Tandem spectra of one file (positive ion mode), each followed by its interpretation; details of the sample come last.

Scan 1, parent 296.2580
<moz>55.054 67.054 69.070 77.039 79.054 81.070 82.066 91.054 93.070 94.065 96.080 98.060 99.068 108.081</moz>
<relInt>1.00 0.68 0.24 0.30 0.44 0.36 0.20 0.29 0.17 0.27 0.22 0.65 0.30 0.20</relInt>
Likely formula C18H33NO2 ([M+H]+, ion C18H34NO2+). RT 386 s.
Assigned peaks: 108.081 = C7H10N+; 98.060 = C5H8NO+; 96.080 = C6H10N+; 94.065 = C6H8N+; 93.070 = C7H9+; 91.054 = C7H7+; 82.066 = C5H8N+; 81.070 = C6H9+; 79.054 = C6H7+; 77.039 = C6H5+; 69.070 = C5H9+; 67.054 = C5H7+; 55.054 = C4H7+

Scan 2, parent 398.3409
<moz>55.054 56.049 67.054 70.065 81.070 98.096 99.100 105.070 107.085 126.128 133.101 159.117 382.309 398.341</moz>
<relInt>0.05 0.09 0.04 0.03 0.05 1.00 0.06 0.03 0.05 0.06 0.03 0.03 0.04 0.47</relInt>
C27H43NO, seen as [M+H]+. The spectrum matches Solanidine, C12C(C)C3CCC(C)CN3C1CC1C3CC=C4CC(O)CCC4(C)C3CCC12C (MSI level 2). Class: Lipids and lipid-like molecules / Steroids and steroid derivatives. RT 411 s.
Assigned peaks: 398.341 = C27H44NO+ precursor; 382.309 = C26H40NO+ loss of CH4; 159.117 = C12H15+; 133.101 = C10H13+; 126.128 = C8H16N+; 107.085 = C8H11+; 105.070 = C8H9+; 98.096 = C6H12N+; 81.070 = C6H9+; 70.065 = C4H8N+ pyrrolinium (proline/pyrrolidine immonium); 67.054 = C5H7+; 56.049 = C3H6N+; 55.054 = C4H7+

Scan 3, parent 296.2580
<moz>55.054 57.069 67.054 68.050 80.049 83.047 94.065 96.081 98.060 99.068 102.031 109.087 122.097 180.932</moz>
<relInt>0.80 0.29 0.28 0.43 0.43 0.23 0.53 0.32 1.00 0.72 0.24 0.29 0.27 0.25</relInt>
Ion formula C18H34NO2+; adduct and structure open. RT 432 s.
Assigned peaks: 122.097 = C8H12N+; 98.060 = C5H8NO+; 96.081 = C6H10N+; 94.065 = C6H8N+; 80.049 = C5H6N+; 68.050 = C4H6N+; 67.054 = C5H7+; 55.054 = C4H7+

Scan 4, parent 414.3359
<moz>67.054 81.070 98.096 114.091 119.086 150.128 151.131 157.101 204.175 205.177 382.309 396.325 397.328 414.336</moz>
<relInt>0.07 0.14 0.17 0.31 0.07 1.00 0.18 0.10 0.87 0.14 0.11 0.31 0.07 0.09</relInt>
Likely formula C27H43NO2 ([M+H]+, ion C27H44NO2+). Likely class: Steroids and steroid derivatives. RT 442 s.
Candidates for C27H43NO2 [M+H]+, with the chance of each: CC1CCC2C(C)C3C(CC4C5CC=C6CC(O)CCC6(C)C5CCC43C)[N+]2([O-])C1 (in silico): 0.10; Rubijervine, CC1CCC2C(C)C3C(CC4C5CC=C6CC(O)CCC6(C)C5CC(O)C43C)N2C1: 0.06; not listed: 0.84
Assigned peaks: 414.336 = C27H44NO2+ precursor; 396.325 = C27H42NO+ loss of H2O; 382.309 = C26H40NO+ loss of CH4O; 204.175 = C14H22N+; 157.101 = C12H13+; 150.128 = C10H16N+; 119.086 = C9H11+; 114.091 = C6H12NO+; 98.096 = C6H12N+; 81.070 = C6H9+; 67.054 = C5H7+

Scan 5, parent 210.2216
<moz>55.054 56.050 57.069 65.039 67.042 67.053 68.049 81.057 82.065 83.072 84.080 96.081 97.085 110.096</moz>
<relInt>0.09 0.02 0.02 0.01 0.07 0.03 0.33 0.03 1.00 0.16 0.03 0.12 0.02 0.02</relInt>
Likely formula C14H27N ([M+H]+, ion C14H28N+). RT 460 s.
Candidates for C14H27N [M+H]+, with the chance of each: 5-decyl-2,3-dihydro-1H-pyrrole, CCCCCCCCCCC1=CCCN1: 0.19; CCCCCCCCCC1CCN=C1C (in silico): 0.15; not listed: 0.66
Assigned peaks: 96.081 = C6H10N+; 82.065 = C5H8N+; 68.049 = C4H6N+; 55.054 = C4H7+

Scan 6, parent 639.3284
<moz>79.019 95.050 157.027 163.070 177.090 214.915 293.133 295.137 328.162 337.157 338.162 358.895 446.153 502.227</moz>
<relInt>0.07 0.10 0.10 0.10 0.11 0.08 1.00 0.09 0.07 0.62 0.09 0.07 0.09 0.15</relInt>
Unknown. RT 461 s.

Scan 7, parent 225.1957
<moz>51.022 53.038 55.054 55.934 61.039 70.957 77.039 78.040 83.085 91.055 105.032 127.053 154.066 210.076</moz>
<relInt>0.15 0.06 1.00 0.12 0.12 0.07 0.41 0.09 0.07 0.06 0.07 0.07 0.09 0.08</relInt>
Likely formula C13H24N2O ([M+H]+, ion C13H25N2O+). RT 464 s.
Candidates for C13H24N2O [M+H]+, with the chance of each: Dicyclohexylurea, O=C(NC1CCCCC1)NC1CCCCC1: 0.35; not listed: 0.65
Assigned peaks: 83.085 = C6H11+; 77.039 = C6H5+; 55.054 = C4H7+; 53.038 = C4H5+; 51.022 = C4H3+

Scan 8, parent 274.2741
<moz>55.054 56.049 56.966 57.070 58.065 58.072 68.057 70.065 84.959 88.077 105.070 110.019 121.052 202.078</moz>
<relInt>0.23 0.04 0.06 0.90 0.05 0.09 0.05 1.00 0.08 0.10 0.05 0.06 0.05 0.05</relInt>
Tentative: Lauryldiethanolamine (C16H35NO2, [M+H]+), CCCCCCCCCCCCN(CCO)CCO, or a close isomer. Chain, branch and double-bond positions are not determined. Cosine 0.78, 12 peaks. RT 472 s.
Assigned peaks: 70.065 = C4H8N+; 58.065 = C3H8N+; 57.070 = C4H9+; 56.049 = C3H6N+; 55.054 = C4H7+

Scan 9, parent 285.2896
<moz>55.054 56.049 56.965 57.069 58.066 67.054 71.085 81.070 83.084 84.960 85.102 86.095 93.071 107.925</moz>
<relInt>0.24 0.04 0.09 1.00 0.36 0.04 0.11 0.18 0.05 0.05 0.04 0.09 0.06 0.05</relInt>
Likely formula C17H36N2O ([M+H]+, ion C17H37N2O+). Likely class: Fatty Acyls. RT 473 s.
Candidates for C17H36N2O [M+H]+, with the chance of each: N-[3-(Dimethylamino)propyl]dodecanamide, CCCCCCCCCCCC(=O)NCCCN(C)C: 0.20; not listed: 0.80
Assigned peaks: 86.095 = C5H12N+; 81.070 = C6H9+; 71.085 = C5H11+; 58.066 = C3H8N+; 57.069 = C4H9+; 55.054 = C4H7+

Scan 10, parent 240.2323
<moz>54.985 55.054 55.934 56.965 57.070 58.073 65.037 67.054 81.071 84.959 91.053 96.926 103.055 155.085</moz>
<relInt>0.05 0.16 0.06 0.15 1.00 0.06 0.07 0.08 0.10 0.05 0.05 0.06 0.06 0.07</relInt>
Ion formula C15H30NO+; adduct and structure open. RT 480 s.
Assigned peaks: 67.054 = C5H7+; 57.070 = C4H9+; 55.054 = C4H7+

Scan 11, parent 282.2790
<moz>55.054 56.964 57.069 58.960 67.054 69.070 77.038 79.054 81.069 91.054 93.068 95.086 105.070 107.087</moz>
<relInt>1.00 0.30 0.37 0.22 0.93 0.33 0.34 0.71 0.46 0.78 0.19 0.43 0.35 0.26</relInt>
Ion formula C18H36NO+; adduct and structure open. RT 489 s.
Assigned peaks: 105.070 = C8H9+; 95.086 = C7H11+; 91.054 = C7H7+; 81.069 = C6H9+; 79.054 = C6H7+; 77.038 = C6H5+; 69.070 = C5H9+; 67.054 = C5H7+; 57.069 = C4H9+; 55.054 = C4H7+

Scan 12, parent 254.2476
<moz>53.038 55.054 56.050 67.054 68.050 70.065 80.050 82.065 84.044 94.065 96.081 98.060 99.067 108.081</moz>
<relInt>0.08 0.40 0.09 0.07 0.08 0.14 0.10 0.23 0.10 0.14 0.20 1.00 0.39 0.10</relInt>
Tentative composition C16H32NO+. RT 500 s.
Assigned peaks: 108.081 = C7H10N+; 98.060 = C5H8NO+; 96.081 = C6H10N+; 94.065 = C6H8N+; 84.044 = C4H6NO+; 82.065 = C5H8N+; 80.050 = C5H6N+; 70.065 = C4H8N+; 68.050 = C4H6N+; 67.054 = C5H7+; 56.050 = C3H6N+; 55.054 = C4H7+; 53.038 = C4H5+

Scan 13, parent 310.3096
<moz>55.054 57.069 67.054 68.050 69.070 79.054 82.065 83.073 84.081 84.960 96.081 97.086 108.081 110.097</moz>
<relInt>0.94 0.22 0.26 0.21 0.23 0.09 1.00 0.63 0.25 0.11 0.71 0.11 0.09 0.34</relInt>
Likely formula C20H39NO ([M+H]+, ion C20H40NO+). RT 512 s.
Assigned peaks: 110.097 = C7H12N+; 108.081 = C7H10N+; 96.081 = C6H10N+; 84.081 = C5H10N+; 82.065 = C5H8N+; 79.054 = C6H7+; 69.070 = C5H9+; 68.050 = C4H6N+; 67.054 = C5H7+; 57.069 = C4H9+; 55.054 = C4H7+

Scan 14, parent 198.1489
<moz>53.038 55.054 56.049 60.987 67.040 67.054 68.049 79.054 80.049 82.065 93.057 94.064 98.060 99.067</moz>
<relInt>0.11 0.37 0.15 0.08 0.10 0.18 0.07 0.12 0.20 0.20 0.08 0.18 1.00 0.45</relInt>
Ion formula C11H20NO2+; adduct and structure open. RT 532 s.
Assigned peaks: 98.060 = C5H8NO+; 94.064 = C6H8N+; 82.065 = C5H8N+; 80.049 = C5H6N+; 79.054 = C6H7+; 68.049 = C4H6N+; 67.054 = C5H7+; 56.049 = C3H6N+; 55.054 = C4H7+; 53.038 = C4H5+

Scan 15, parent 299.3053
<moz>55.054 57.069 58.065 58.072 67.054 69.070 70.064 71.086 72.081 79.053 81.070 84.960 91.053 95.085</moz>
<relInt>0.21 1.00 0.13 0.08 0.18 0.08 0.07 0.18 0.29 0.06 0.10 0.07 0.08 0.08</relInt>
Ion formula C18H39N2O+; adduct and structure open. RT 547 s.
Assigned peaks: 95.085 = C7H11+; 91.053 = C7H7+; 81.070 = C6H9+; 79.053 = C6H7+; 72.081 = C4H10N+; 71.086 = C5H11+; 69.070 = C5H9+; 67.054 = C5H7+; 58.065 = C3H8N+; 57.069 = C4H9+; 55.054 = C4H7+

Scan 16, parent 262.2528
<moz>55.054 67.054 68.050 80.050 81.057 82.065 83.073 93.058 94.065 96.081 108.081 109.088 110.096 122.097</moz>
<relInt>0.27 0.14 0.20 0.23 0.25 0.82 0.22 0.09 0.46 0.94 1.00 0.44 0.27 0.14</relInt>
Ion formula C18H32N+; adduct and structure open. RT 566 s.
Assigned peaks: 122.097 = C8H12N+; 110.096 = C7H12N+; 108.081 = C7H10N+; 96.081 = C6H10N+; 94.065 = C6H8N+; 82.065 = C5H8N+; 80.050 = C5H6N+; 68.050 = C4H6N+; 67.054 = C5H7+; 55.054 = C4H7+

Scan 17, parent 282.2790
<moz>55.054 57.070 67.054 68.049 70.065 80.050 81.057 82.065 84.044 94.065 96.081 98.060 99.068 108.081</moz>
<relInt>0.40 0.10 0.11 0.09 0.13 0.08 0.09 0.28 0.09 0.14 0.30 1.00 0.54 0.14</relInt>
Likely formula C18H35NO ([M+H]+, ion C18H36NO+). RT 580 s.
Assigned peaks: 108.081 = C7H10N+; 98.060 = C5H8NO+; 96.081 = C6H10N+; 94.065 = C6H8N+; 84.044 = C4H6NO+; 82.065 = C5H8N+; 80.050 = C5H6N+; 70.065 = C4H8N+; 68.049 = C4H6N+; 67.054 = C5H7+; 57.070 = C4H9+; 55.054 = C4H7+

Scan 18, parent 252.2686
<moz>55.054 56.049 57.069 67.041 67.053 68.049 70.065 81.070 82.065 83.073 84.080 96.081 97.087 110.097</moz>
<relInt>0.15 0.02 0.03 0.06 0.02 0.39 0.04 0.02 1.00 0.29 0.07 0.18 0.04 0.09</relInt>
Likely formula C17H33N ([M+H]+, ion C17H34N+). RT 600 s.
Candidates for C17H33N [M+H]+, with the chance of each: CCCCCCCCCCCCC1CCN=C1C (in silico): 0.12; 6-dodecyl-2,3,4,5-tetrahydropyridine, CCCCCCCCCCCCC1=NCCCC1: 0.03; not listed: 0.85
Assigned peaks: 110.097 = C7H12N+; 96.081 = C6H10N+; 84.080 = C5H10N+; 82.065 = C5H8N+; 70.065 = C4H8N+; 68.049 = C4H6N+; 55.054 = C4H7+

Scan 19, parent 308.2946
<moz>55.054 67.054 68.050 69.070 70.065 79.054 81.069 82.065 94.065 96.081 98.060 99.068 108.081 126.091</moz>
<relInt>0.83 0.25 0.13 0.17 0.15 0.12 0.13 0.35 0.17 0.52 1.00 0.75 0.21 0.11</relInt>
Likely formula C20H37NO ([M+H]+, ion C20H38NO+). RT 608 s.
Assigned peaks: 126.091 = C7H12NO+; 108.081 = C7H10N+; 98.060 = C5H8NO+; 96.081 = C6H10N+; 94.065 = C6H8N+; 82.065 = C5H8N+; 81.069 = C6H9+; 79.054 = C6H7+; 70.065 = C4H8N+; 69.070 = C5H9+; 68.050 = C4H6N+; 67.054 = C5H7+; 55.054 = C4H7+

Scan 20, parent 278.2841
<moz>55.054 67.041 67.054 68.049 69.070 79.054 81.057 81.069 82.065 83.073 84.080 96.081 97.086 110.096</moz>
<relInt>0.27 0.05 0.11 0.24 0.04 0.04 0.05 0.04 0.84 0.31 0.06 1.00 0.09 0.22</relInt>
Likely formula C19H35N ([M+H]+, ion C19H36N+). Likely class: Pyrrolines. RT 620 s.
Candidates for C19H35N [M+H]+, with the chance of each: CCCCCCC=CCCCCCCC1CCN=C1C (in silico): 0.16; not listed: 0.84
Assigned peaks: 110.096 = C7H12N+; 96.081 = C6H10N+; 84.080 = C5H10N+; 82.065 = C5H8N+; 81.069 = C6H9+; 79.054 = C6H7+; 68.049 = C4H6N+; 67.054 = C5H7+; 55.054 = C4H7+

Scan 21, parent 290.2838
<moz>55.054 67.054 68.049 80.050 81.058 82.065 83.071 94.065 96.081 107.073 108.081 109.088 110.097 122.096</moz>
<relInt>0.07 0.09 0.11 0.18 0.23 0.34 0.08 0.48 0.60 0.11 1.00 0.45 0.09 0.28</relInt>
Ion formula C20H36N+; adduct and structure open. RT 640 s.
Assigned peaks: 122.096 = C8H12N+; 110.097 = C7H12N+; 108.081 = C7H10N+; 107.073 = C7H9N+•; 96.081 = C6H10N+; 94.065 = C6H8N+; 82.065 = C5H8N+; 80.050 = C5H6N+; 68.049 = C4H6N+; 67.054 = C5H7+; 55.054 = C4H7+

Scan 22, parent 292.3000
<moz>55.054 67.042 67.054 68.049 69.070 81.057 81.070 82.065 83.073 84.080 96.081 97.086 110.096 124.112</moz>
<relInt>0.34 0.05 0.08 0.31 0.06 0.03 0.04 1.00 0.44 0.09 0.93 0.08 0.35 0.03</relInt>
Likely formula C20H37N ([M+H]+, ion C20H38N+). RT 663 s.
Candidates for C20H37N [M+H]+, with the chance of each: CCCCCCC=CCCCCCCCC1CCN=C1C (in silico): 0.10; not listed: 0.90
Assigned peaks: 110.096 = C7H12N+; 96.081 = C6H10N+; 84.080 = C5H10N+; 82.065 = C5H8N+; 69.070 = C5H9+; 68.049 = C4H6N+; 67.054 = C5H7+; 55.054 = C4H7+

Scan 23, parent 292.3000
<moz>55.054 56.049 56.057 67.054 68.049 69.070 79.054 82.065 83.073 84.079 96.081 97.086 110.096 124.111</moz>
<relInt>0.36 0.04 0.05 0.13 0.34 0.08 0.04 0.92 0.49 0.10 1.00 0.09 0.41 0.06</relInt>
Likely formula C20H37N ([M+H]+, ion C20H38N+). RT 686 s.
Candidates for C20H37N [M+H]+, with the chance of each: CCCCCCC=CCCCCCCCC1CCN=C1C (in silico): 0.10; not listed: 0.90
Assigned peaks: 124.111 = C8H14N+; 110.096 = C7H12N+; 96.081 = C6H10N+; 82.065 = C5H8N+; 79.054 = C6H7+; 69.070 = C5H9+; 68.049 = C4H6N+; 67.054 = C5H7+; 55.054 = C4H7+

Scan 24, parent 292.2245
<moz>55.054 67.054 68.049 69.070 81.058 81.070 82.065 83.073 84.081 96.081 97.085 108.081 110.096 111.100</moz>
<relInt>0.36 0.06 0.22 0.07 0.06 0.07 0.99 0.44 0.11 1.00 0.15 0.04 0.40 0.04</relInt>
Ion formula C16H31NNaO2+; adduct and structure open. Another ion of the same compound would help confirm this. RT 694 s.
Assigned peaks: 110.096 = C7H12N+; 96.081 = C6H10N+; 84.081 = C5H10N+; 82.065 = C5H8N+; 81.070 = C6H9+; 69.070 = C5H9+; 68.049 = C4H6N+; 67.054 = C5H7+; 55.054 = C4H7+

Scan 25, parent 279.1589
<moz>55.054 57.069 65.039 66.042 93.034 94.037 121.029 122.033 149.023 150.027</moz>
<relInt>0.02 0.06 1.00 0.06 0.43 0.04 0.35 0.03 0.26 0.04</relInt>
Likely formula C16H22O4 ([M+H]+, ion C16H23O4+). Likely class: Benzene and substituted derivatives. RT 743 s.
Candidates for C16H22O4 [M+H]+, with the chance of each: Dibutyl phthalate, CCCCOC(=O)c1ccccc1C(=O)OCCCC: 0.30; Diisobutyl phthalate, CC(C)COC(=O)c1ccccc1C(=O)OCC(C)C: 0.10; Octyl hydrogen phthalate, CCCCCCCCOC(=O)c1ccccc1C(=O)O: 0.08; Butyl isobutyl phthalate, CCCCOC(=O)c1ccccc1C(=O)OCC(C)C: 0.03; not listed: 0.49
Assigned peaks: 149.023 = C8H5O3+; 121.029 = C7H5O2+; 93.034 = C6H5O+; 65.039 = C5H5+; 57.069 = C4H9+

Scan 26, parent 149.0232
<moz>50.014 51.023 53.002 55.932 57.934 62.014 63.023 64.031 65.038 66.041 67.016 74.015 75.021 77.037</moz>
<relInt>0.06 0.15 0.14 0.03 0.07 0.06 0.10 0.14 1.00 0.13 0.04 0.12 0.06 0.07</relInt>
Ion formula C8H5O3+; adduct and structure open. RT 754 s.
Assigned peaks: 65.038 = C5H5+ loss of C3O3; 64.031 = C5H4+•; 63.023 = C5H3+ loss of C3H2O3; 53.002 = C3HO+ loss of C5H4O2; 51.023 = C4H3+ loss of C4H2O3

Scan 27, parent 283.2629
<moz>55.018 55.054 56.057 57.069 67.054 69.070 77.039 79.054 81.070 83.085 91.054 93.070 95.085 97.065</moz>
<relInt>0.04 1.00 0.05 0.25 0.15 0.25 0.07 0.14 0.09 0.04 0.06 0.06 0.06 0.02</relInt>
Ion formula C18H35O2+; adduct and structure open. Likely class: Fatty Acyls. RT 759 s.
Assigned peaks: 95.085 = C7H11+; 93.070 = C7H9+; 91.054 = C7H7+; 81.070 = C6H9+; 79.054 = C6H7+; 77.039 = C6H5+; 69.070 = C5H9+; 67.054 = C5H7+; 57.069 = C4H9+; 55.054 = C4H7+; 55.018 = C3H3O+

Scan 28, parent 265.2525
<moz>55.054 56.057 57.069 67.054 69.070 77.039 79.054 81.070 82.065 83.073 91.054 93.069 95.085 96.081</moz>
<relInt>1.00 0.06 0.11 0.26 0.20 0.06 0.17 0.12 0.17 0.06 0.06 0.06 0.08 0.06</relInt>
Ion formula C18H33O+; adduct and structure open. RT 763 s.
Assigned peaks: 95.085 = C7H11+; 93.069 = C7H9+; 91.054 = C7H7+; 81.070 = C6H9+; 79.054 = C6H7+; 77.039 = C6H5+; 69.070 = C5H9+; 67.054 = C5H7+; 57.069 = C4H9+; 55.054 = C4H7+

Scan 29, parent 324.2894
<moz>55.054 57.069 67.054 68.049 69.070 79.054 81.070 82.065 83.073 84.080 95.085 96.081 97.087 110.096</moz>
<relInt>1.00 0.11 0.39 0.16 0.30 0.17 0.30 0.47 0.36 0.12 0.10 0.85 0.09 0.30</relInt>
Ion formula C20H38NO2+; adduct and structure open. RT 769 s.
Assigned peaks: 110.096 = C7H12N+; 96.081 = C6H10N+; 95.085 = C7H11+; 84.080 = C5H10N+; 82.065 = C5H8N+; 81.070 = C6H9+; 79.054 = C6H7+; 69.070 = C5H9+; 68.049 = C4H6N+; 67.054 = C5H7+; 57.069 = C4H9+; 55.054 = C4H7+

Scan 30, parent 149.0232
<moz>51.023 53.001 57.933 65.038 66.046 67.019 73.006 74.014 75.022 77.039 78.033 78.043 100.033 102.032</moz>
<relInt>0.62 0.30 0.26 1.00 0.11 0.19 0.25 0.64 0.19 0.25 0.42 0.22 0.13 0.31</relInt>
Ion formula C8H5O3+; adduct and structure open. RT 781 s.
Assigned peaks: 65.038 = C5H5+ loss of C3O3; 53.001 = C3HO+ loss of C5H4O2; 51.023 = C4H3+ loss of C4H2O3

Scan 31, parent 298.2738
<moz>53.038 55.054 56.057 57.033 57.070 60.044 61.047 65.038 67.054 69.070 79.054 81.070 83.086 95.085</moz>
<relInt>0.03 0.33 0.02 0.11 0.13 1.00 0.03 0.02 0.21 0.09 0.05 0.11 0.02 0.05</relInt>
Likely formula C18H35NO2 ([M+H]+, ion C18H36NO2+). RT 805 s.
Assigned peaks: 95.085 = C7H11+; 81.070 = C6H9+; 79.054 = C6H7+; 69.070 = C5H9+; 67.054 = C5H7+; 60.044 = C2H6NO+; 57.070 = C4H9+; 57.033 = C3H5O+; 55.054 = C4H7+

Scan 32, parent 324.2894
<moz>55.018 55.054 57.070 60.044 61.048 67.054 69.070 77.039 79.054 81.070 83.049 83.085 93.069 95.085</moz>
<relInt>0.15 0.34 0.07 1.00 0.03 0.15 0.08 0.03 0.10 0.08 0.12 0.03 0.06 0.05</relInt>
Ion formula C20H38NO2+; adduct and structure open. RT 834 s.
Assigned peaks: 95.085 = C7H11+; 93.069 = C7H9+; 83.049 = C5H7O+; 81.070 = C6H9+; 79.054 = C6H7+; 69.070 = C5H9+; 67.054 = C5H7+; 60.044 = C2H6NO+; 57.070 = C4H9+; 55.054 = C4H7+; 55.018 = C3H3O+

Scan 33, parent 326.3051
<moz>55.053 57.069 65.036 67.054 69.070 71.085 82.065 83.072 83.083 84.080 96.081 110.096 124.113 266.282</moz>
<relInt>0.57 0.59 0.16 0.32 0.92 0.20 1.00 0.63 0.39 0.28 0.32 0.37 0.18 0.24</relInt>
Likely formula C20H39NO2 ([M+H]+, ion C20H40NO2+). RT 852 s.
Candidates for C20H39NO2 [M+H]+, with the chance of each: N-[(E,2S,3R)-3-hydroxyoctadec-4-en-2-yl]acetamide, CCCCCCCCCCCCCC=CC(O)C(C)NC(C)=O: 0.31; not listed: 0.69
Assigned peaks: 124.113 = C8H14N+; 110.096 = C7H12N+; 96.081 = C6H10N+; 84.080 = C5H10N+; 82.065 = C5H8N+; 71.085 = C5H11+; 69.070 = C5H9+; 67.054 = C5H7+; 57.069 = C4H9+; 55.053 = C4H7+

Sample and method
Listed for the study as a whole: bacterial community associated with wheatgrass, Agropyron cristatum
Mass spectrometer: Agilent iFunnel 6550 Q-ToF LC/MS System
Preparation in this study: Agilent Eclipse C18 column (1.8 um, 2.1x50 mm), water/acetonitrile gradient with 0.1% formic acid, 2-98% in 18 min, 0.4 mL/min; Agilent 6550 Q-ToF, positive mode MS/MS.
Study design: Time-course study of the metabolic stability of control and wheatgrass-associated mixed microbial cultures.
Sample metadata: material: mixed microbial culture
Project: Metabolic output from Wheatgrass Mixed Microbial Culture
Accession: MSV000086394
